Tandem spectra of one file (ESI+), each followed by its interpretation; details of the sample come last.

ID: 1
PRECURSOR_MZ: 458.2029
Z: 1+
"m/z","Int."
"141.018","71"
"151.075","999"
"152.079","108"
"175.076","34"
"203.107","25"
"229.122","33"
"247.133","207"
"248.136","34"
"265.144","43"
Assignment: Ion C21H32NO10+, likely [M+NH4]+ of C21H28O10; structure open. Retention time: 251 s.
Peak assignments: 141.018 C6H5O4+; 151.075 C9H11O2+; 247.133 C15H19O3+; 265.144 C15H21O4+ (loss of C6H11NO6)
Chance of each structure for C21H28O10 [M+NH4]+: 0.45 gamma-CEHC glucuronide, Cc1c(OC2OC(C(=O)O)C(O)C(O)C2O)cc2c(c1C)OC(C)(CCC(=O)O)CC2; 0.55 not listed

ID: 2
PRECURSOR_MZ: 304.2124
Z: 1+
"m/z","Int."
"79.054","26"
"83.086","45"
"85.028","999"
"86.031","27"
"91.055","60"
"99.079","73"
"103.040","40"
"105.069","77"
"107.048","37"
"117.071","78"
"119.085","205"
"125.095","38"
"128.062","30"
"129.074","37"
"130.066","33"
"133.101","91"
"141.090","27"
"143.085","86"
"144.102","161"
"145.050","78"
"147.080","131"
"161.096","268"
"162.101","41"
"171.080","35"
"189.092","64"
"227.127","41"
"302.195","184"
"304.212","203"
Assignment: acylcarnitine; CAR 8:0;O; C15H29NO5; [M+H]+. Retention time: 223 s.
Peak assignments: 83.086 C6H11+; 85.028 C4H5O2+; 91.055 C7H7+; 99.079 C6H11O+; 105.069 C8H9+ (loss of C7H21NO5); 117.071 C9H9+ (loss of C6H21NO5); 119.085 C9H11+ (loss of C6H19NO5); 133.101 C10H13+ (loss of C5H17NO5); 143.085 C11H11+ (loss of C4H19NO5); 144.102 C7H14NO2+ (loss of C8H16O3); 145.050 C6H9O4+ (loss of C9H21NO); 147.080 C10H11O+ (loss of C5H19NO4); 161.096 C11H13O+ (loss of C4H17NO4); 227.127 C12H19O4+ (loss of C3H11NO); 304.212 C15H30NO5+ (precursor)

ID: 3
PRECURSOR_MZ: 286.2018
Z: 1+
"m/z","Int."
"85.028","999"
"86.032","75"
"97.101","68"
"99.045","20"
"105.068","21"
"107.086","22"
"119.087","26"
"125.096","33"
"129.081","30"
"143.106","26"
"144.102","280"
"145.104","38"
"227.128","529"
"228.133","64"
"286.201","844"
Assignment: CAR 8:1, C15H27NO4, [M+H]+; acylcarnitine by its class-specific fragments. Retention time: 243 s.
Peak assignments: 85.028 C4H5O2+; 97.101 C7H13+ (loss of C8H15NO4); 144.102 C7H14NO2+ (loss of C8H14O2); 227.128 C12H19O4+ (loss of C3H9N); 286.201 C15H28NO4+ (precursor)

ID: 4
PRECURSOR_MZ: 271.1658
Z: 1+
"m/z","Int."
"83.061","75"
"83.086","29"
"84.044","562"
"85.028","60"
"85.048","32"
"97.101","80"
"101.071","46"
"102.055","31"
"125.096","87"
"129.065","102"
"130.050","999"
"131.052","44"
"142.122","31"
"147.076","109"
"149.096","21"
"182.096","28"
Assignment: Ion C13H23N2O4+, likely [M+H]+ of C13H22N2O4; structure open. Retention time: 240 s.
Peak assignments: 83.061 C4H7N2+ (loss of C9H16O4); 84.044 C4H6NO+ (loss of C9H17NO3); 85.028 C4H5O2+ (loss of C9H18N2O2); 97.101 C7H13+ (loss of C6H10N2O4); 101.071 C4H9N2O+ (loss of C9H14O3); 125.096 C8H13O+ (loss of C5H10N2O3); 129.065 C5H9N2O2+ (loss of C8H14O2); 130.050 C5H8NO3+ (loss of C8H15NO); 147.076 C5H11N2O3+ (loss of C8H12O)

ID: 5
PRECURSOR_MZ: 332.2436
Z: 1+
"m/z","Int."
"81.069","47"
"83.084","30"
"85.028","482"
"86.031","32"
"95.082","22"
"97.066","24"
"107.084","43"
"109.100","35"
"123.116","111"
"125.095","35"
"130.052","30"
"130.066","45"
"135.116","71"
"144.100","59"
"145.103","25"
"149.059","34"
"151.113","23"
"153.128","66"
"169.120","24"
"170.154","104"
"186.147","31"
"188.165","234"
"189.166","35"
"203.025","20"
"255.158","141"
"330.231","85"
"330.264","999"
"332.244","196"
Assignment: acylcarnitine; CAR 10:0;O; C17H33NO5; [M+H]+. The places of the oxygens and of any double bond are not determined. Retention time: 236 s.
Peak assignments: 81.069 C6H9+; 85.028 C4H5O2+; 123.116 C9H15+; 130.066 C9H8N+; 135.116 C10H15+ (loss of C7H19NO5); 144.100 C7H14NO2+ (loss of C10H20O3); 153.128 C10H17O+ (loss of C7H17NO4); 170.154 C10H20NO+ (loss of C7H14O4); 188.165 C10H22NO2+ (loss of C7H12O3); 255.158 C14H23O4+ (loss of C3H11NO); 332.244 C17H34NO5+ (precursor)

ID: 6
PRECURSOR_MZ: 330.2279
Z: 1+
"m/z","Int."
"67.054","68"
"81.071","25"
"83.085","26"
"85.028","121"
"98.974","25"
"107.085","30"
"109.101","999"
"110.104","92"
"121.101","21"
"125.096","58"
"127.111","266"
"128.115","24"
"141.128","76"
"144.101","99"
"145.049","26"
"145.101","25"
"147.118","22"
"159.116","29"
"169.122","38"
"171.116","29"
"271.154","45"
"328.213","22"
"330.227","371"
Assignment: Ion formula C17H32NO5+; adduct and structure open. Retention time: 255 s.
Peak assignments: 67.054 C5H7+; 85.028 C4H5O2+; 109.101 C8H13+; 125.096 C8H13O+; 127.111 C8H15O+; 141.128 C9H17O+ (loss of C8H15NO4); 144.101 C7H14NO2+ (loss of C10H18O3); 271.154 C14H23O5+ (loss of C3H9N); 330.227 C17H32NO5+ (precursor)

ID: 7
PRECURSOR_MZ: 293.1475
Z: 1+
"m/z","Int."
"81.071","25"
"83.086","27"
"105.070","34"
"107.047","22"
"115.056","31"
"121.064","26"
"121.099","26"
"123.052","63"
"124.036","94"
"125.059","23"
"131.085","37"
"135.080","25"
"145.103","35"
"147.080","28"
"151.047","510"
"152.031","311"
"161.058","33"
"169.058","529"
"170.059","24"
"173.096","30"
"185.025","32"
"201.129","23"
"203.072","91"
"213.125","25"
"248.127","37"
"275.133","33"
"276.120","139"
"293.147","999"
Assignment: Ion formula C13H22N2NaO4+; adduct and structure open. Retention time: 239 s.
Peak assignments: 83.086 C6H11+; 105.070 C8H9+ (loss of C5H13N2NaO4); 107.047 C5H8NaO+ (loss of C8H14N2O3); 121.064 C8H9O+ (loss of C5H13N2NaO3); 123.052 C4H8N2NaO+ (loss of C9H14O3); 124.036 C4H7NNaO2+ (loss of C9H15NO2); 125.059 C7H9O2+ (loss of C6H13N2NaO2); 131.085 C10H11+ (loss of C3H11N2NaO4); 135.080 C9H11O+ (loss of C4H11N2NaO3); 147.080 C10H11O+ (loss of C3H11N2NaO3); 151.047 C5H8N2NaO2+ (loss of C8H14O2); 152.031 C5H7NNaO3+ (loss of C8H15NO); 161.058 C10H9O2+ (loss of C3H13N2NaO2); 169.058 C5H10N2NaO3+ (loss of C8H12O); 173.096 C12H13O+ (loss of CH9N2NaO3); 248.127 C12H19NNaO3+ (loss of CH3NO); 276.120 C13H19NNaO4+ (loss of NH3); 293.147 C13H22N2NaO4+ (precursor)

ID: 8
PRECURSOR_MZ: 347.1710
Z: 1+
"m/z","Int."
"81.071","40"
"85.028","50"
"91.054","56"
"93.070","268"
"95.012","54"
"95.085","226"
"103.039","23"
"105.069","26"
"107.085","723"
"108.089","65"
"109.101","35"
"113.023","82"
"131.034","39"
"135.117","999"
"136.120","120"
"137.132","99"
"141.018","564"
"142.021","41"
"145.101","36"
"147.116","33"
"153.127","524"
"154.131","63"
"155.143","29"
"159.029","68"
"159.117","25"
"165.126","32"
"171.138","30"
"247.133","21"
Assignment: Ion C16H27O8+, likely [M+H]+ of C16H26O8; structure open. Retention time: 240 s.
Peak assignments: 81.071 C6H9+; 85.028 C4H5O2+; 91.054 C7H7+; 93.070 C7H9+; 95.012 C5H3O2+; 95.085 C7H11+; 107.085 C8H11+; 113.023 C5H5O3+; 135.117 C10H15+; 137.132 C10H17+; 141.018 C6H5O4+; 153.127 C10H17O+ (loss of C6H10O7); 159.029 C6H7O5+ (loss of C10H20O3)

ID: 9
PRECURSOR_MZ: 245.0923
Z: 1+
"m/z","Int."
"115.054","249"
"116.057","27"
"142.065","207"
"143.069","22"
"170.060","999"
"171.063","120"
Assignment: Ion C13H13N2O3+, likely [M+H]+ of C13H12N2O3; structure open. Retention time: 229 s.
Peak assignments: 115.054 C9H7+ (loss of C4H6N2O3); 142.065 C10H8N+ (loss of C3H5NO3); 170.060 C11H8NO+ (loss of C2H5NO2)
Chance of each structure for C13H12N2O3 [M+H]+: 0.30 Indolyl-3-acryloylglycine, O=C(O)CNC(=O)C=Cc1c[nH]c2ccccc12; 0.18 2-[3-(1H-indol-2-yl)prop-2-enoylamino]acetic acid, O=C(O)CNC(=O)C=Cc1cc2ccccc2[nH]1; 0.52 not listed

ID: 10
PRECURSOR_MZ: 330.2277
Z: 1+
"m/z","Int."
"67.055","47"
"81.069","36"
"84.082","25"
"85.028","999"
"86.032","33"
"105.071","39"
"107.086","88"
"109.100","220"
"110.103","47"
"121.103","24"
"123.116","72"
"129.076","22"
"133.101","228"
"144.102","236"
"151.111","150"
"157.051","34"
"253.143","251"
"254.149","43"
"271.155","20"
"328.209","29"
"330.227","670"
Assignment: CAR 10:1;O, C17H31NO5, [M+H]+; acylcarnitine by its class-specific fragments. Retention time: 220 s.
Peak assignments: 67.055 C5H7+; 85.028 C4H5O2+; 107.086 C8H11+; 109.100 C8H13+; 123.116 C9H15+; 133.101 C10H13+ (loss of C7H19NO5); 144.102 C7H14NO2+ (loss of C10H18O3); 151.111 C10H15O+ (loss of C7H17NO4); 253.143 C14H21O4+ (loss of C3H11NO); 330.227 C17H32NO5+ (precursor)

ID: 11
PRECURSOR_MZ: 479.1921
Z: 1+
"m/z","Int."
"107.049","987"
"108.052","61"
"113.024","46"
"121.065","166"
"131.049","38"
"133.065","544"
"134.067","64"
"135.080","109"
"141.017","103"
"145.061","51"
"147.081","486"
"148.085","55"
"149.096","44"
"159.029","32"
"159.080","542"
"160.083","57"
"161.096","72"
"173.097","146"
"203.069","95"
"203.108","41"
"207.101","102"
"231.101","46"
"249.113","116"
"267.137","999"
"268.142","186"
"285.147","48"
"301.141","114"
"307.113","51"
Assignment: Ion C24H31O10+, likely [M+H]+ of C24H30O10; structure open. Retention time: 232 s.
Peak assignments: 107.049 C7H7O+; 113.024 C5H5O3+; 121.065 C8H9O+; 133.065 C9H9O+; 135.080 C9H11O+; 141.017 C6H5O4+; 147.081 C10H11O+; 149.096 C10H13O+; 159.080 C11H11O+; 161.096 C11H13O+; 173.097 C12H13O+; 203.069 C12H11O3+; 207.101 C12H15O3+; 231.101 C14H15O3+; 249.113 C14H17O4+; 267.137 C18H19O2+; 285.147 C18H21O3+ (loss of C6H10O7); 301.141 C18H21O4+ (loss of C6H10O6)
Chance of each structure for C24H30O10 [M+H]+: 0.11 Enterodiol glucuronide, O=C(O)C1OC(Oc2cccc(CC(CO)C(CO)Cc3cccc(O)c3)c2)C(O)C(O)C1O; 0.89 not listed

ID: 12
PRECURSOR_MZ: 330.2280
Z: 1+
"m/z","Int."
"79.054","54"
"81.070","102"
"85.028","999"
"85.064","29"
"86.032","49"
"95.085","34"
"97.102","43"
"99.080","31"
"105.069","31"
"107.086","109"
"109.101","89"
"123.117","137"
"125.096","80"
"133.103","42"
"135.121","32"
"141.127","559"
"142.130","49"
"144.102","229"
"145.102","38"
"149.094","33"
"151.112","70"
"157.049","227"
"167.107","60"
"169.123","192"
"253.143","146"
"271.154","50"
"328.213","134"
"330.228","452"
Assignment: [M+H]+ of CAR 10:1;O, C17H31NO5 (rule-based lipid annotation). Retention time: 242 s.
Peak assignments: 79.054 C6H7+; 81.070 C6H9+; 85.028 C4H5O2+; 97.102 C7H13+; 107.086 C8H11+; 109.101 C8H13+; 123.117 C9H15+; 125.096 C8H13O+; 141.127 C9H17O+ (loss of C8H15NO4); 144.102 C7H14NO2+ (loss of C10H18O3); 151.112 C10H15O+ (loss of C7H17NO4); 157.049 C7H9O4+ (loss of C10H23NO); 167.107 C10H15O2+ (loss of C7H17NO3); 169.123 C10H17O2+ (loss of C7H15NO3); 253.143 C14H21O4+ (loss of C3H11NO); 271.154 C14H23O5+ (loss of C3H9N); 330.228 C17H32NO5+ (precursor)

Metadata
Source: Homo sapiens
Instrument: maXis
Preparation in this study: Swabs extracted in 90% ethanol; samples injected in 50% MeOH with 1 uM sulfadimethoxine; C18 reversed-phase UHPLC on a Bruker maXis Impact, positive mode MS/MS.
Treatment: after probiotic supplement
Method: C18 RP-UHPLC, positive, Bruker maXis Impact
Material: urine
Clinical group: pregnant
Data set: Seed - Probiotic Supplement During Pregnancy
